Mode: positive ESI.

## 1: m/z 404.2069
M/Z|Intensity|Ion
105.0699|190|C8H9+
121.0653|151|C8H9O+
147.0656|51|C6H11O4+
267.1220|178|C14H19O5+
281.1007|41|C14H17O6+
387.1812|999|C22H27O6+ (loss of NH3)
404.2076|362|C22H30NO6+ (precursor)
-> C22H30NO6+; most likely C22H26O6 as [M+NH4]+. No structure assigned. Observed at 0.4 min.
Candidates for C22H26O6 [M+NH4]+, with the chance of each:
- Cc1ccc(C2OC3COC(c4ccc(C)cc4)OC3C(C(O)CO)O2)cc1 47%
- Cc1cccc(C2OC3COC(c4cccc(C)c4)OC3C(C(O)CO)O2)c1 6%
- Cc1ccccc1C1OC2COC(c3ccccc3C)OC2C(C(O)CO)O1 5%
- Cc1ccc(C2OCC(C3OC(c4ccc(C)cc4)OC3C(O)CO)O2)cc1 4%
- something else 38%

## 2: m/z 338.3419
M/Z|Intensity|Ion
100.1121|15|C6H14N+
171.1372|14|
256.2638|273|C16H34NO+ (loss of C6H10)
338.3424|999|C22H44NO+ (precursor)
-> Composition C22H44NO+; not identified further. Observed at 4.2 min.
Candidates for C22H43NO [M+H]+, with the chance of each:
- N-cyclohexylhexadecanamide, CCCCCCCCCCCCCCCC(=O)NC1CCCCC1 36%
- something else 64%

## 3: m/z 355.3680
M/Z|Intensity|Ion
240.2267|86|
321.3108|70|
338.3434|999|C22H44NO+ (loss of NH3)
338.3727|102|
-> Composition C22H47N2O+; not identified further. Observed at 4.5 min.

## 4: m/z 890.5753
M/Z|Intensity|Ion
327.2884|54|C20H39O3+
613.5178|999|C40H69O4+
873.5451|195|C46H82O13P+ (loss of NH3)
890.5733|242|C46H85NO13P+ (precursor)
-> C46H85NO13P+; most likely C46H81O13P as [M+NH4]+. No structure assigned. Likely class: Glycerophospholipids. Observed at 5.5 min.

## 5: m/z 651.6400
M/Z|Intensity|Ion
264.2678|333|C18H34N+
516.5172|89|
534.5235|999|C35H68NO2+
552.5362|400|C35H70NO3+ (loss of C6H13N)
651.6425|311|C41H83N2O3+ (precursor)
-> Lipid Cer 41:2;O2 (C41H79NO3, [M+NH4]+); chains and positions are not fixed. Observed at 7.0 min.

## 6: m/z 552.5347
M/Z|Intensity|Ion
252.2695|70|C17H34N+
264.2700|692|C18H34N+
282.2797|104|C18H36NO+
504.5130|40|C34H66NO+ (loss of CH4O2)
516.5154|103|C35H66NO+ (loss of 2 H2O)
534.5256|999|C35H68NO2+ (loss of H2O)
552.5361|361|C35H70NO3+ (precursor)
-> Lipid: Cer 18:1;O2/17:0 (C35H69NO3, [M+H]+). Double-bond positions are not determined. Observed at 7.2 min.

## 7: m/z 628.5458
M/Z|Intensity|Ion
95.0876|23|
183.1710|28|
383.3123|200|
411.3479|471|C25H47O4+
439.3596|22|
439.3795|151|C27H51O4+
467.4094|315|C29H55O4+
628.5521|999|C37H74NO6+ (precursor)
-> Best ion formula, uncertain: C37H74NO6+. Observed at 8.2 min.

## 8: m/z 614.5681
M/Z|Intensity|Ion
100.1139|62|
313.2717|88|C19H37O3+
327.2894|131|C20H39O3+
341.3057|81|C21H41O3+
579.5371|999|C37H71O4+ (loss of H2O + NH3)
597.5510|85|
614.5728|209|C37H76NO5+ (precursor)
-> Best ion formula, uncertain: C37H76NO5+. Observed at 8.4 min.

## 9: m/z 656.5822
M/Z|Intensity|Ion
183.1736|32|C12H23O+
309.0438|56|
383.3127|117|
411.3459|137|C25H47O4+
439.3776|688|C27H51O4+
467.4088|119|C29H55O4+
495.4397|165|C31H59O4+
591.3769|53|
621.4261|33|
656.5818|999|C39H78NO6+ (precursor)
-> triacylglycerol; TG 36:0; C39H74O6; [M+NH4]+. Sum composition; the individual chains are not resolved. Observed at 8.7 min.

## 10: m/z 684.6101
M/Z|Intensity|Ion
383.3046|168|
411.3446|358|C25H47O4+
429.0851|68|
439.3795|737|C27H51O4+
467.4087|999|C29H55O4+
495.4630|176|
523.4695|468|C33H63O4+
-> Level 3: TG 38:0 | C41H78O6 | [M+NH4]+. Observed at 9.1 min.

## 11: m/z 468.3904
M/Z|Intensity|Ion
88.1112|15|
89.0577|22|
283.1754|305|C12H27O7+
451.3593|151|
468.3922|999|C24H54NO7+ (precursor)
-> C24H54NO7+; most likely C24H50O7 as [M+NH4]+. No structure assigned. Observed at 10.0 min.
Candidates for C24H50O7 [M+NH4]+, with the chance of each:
- Hexaethylene glycol monododecyl ether, CCCCCCCCCCCCOCCOCCOCCOCCOCCOCCO 18%
- CCCCCCCCCCC(C)OCCOCCOCCOCCOCCOCCO (in silico) 8%
- something else 74%

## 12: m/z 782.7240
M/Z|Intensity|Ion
495.4383|37|C31H59O4+
509.4587|304|C32H61O4+
523.4732|253|C33H63O4+
537.4838|277|
551.5164|33|
782.7224|999|C48H96NO6+ (precursor)
-> [M+NH4]+ of TG 45:0, C48H92O6 (rule-based lipid annotation). Only the total of carbons and double bonds is known. Observed at 10.2 min.

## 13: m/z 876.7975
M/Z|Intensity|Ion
575.5078|39|C37H67O4+
577.5204|445|C37H69O4+
603.5338|262|C39H71O4+
876.8005|999|C55H106NO6+ (precursor)
-> Lipid: TG 52:2 (C55H102O6, [M+NH4]+). Observed at 10.6 min.

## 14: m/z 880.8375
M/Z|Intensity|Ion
579.5336|382|C37H71O4+
593.5483|530|C38H73O4+
607.5647|91|C39H75O4+
635.5955|22|C41H79O4+
880.8330|999|C55H110NO6+ (precursor)
-> C55H110NO6+; most likely C55H106O6 as [M+NH4]+. No structure assigned. Observed at 11.0 min.

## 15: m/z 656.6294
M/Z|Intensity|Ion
309.0453|62|
369.3519|999|C27H45+
439.3689|64|
549.2921|55|
591.3725|129|
621.4373|50|
656.6313|257|C44H82NO2+ (precursor)
-> Fragments are those of a cholesteryl ester. Mass fits CE 17:0, C44H78O2, as [M+NH4]+. The spectrum gives chain length, not branching or attachment site. Observed at 11.1 min.

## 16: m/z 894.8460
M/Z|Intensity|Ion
579.5361|384|C37H71O4+
607.5676|799|C39H75O4+
894.8484|999|C56H112NO6+ (precursor)
-> C56H112NO6+; most likely C56H108O6 as [M+NH4]+. No structure assigned. Likely class: Glycerolipids. Observed at 11.1 min.

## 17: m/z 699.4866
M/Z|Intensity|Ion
579.5341|151|C35H72NaO4+
601.5146|207|C37H70NaO4+ (loss of H3PO4)
699.4925|999|C37H73NaO8P+ (precursor)
-> C37H73NaO8P+; most likely C37H73O8P as [M+Na]+. No structure assigned. Observed at 11.5 min.

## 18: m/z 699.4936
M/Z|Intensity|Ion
579.5328|124|C35H72NaO4+
601.5163|171|C37H70NaO4+ (loss of H3PO4)
699.4896|999|C37H73NaO8P+ (precursor)
-> C37H73NaO8P+; most likely C37H73O8P as [M+Na]+. No structure assigned. Observed at 12.3 min.

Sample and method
Sample origin: Rattus norvegicus
Run details: material: lipid standards; run type: standard; method: positive mode
Data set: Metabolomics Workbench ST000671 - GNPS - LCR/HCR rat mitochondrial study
